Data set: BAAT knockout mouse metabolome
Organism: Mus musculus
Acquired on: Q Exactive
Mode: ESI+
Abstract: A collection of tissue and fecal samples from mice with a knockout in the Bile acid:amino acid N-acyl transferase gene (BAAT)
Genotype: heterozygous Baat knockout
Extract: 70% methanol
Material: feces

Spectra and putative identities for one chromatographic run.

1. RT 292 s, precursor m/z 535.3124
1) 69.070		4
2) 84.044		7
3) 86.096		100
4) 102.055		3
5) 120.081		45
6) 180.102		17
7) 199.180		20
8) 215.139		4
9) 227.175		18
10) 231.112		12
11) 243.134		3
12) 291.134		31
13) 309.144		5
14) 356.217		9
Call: C27H43N4O7+; most likely C27H42N4O7 as [M+H]+. No structure assigned.
Peak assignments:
69.070 C5H9+
84.044 C4H6NO+
86.096 C5H12N+
120.081 C8H10N+
180.102 C10H14NO2+
199.180 C11H23N2O+
227.175 C12H23N2O2+
231.112 C13H15N2O2+
291.134 C15H19N2O4+
309.144 C15H21N2O5+
356.217 C17H30N3O5+ (C10H13NO2 lost)

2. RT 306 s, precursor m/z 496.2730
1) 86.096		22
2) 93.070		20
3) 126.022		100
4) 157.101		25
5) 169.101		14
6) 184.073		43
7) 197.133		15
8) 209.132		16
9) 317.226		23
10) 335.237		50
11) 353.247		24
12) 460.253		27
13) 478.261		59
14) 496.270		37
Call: C26H41NO6S, [M+H]+: C1(C(C)CCC(=O)NCCS(=O)(=O)O)CCC2C3C=CC4CC(=O)CCC4(C)C3CC(O)C12C or an isomer (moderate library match).
Peak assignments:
86.096 C5H12N+
93.070 C7H9+
126.022 C2H8NO3S+
157.101 C12H13+
169.101 C13H13+
184.073 C9H12O4+•
197.133 C15H17+
209.132 C16H17+
317.226 C24H29+ (C2H13NO6S lost)
335.237 C24H31O+ (C2H11NO5S lost)
353.247 C24H33O2+ (C2H9NO4S lost)
478.261 C26H40NO5S+ (H2O lost)
496.270 C26H42NO6S+ precursor

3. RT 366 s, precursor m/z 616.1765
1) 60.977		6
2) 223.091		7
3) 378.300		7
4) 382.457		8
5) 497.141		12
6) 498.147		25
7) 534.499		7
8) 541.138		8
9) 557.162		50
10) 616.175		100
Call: Not annotated.
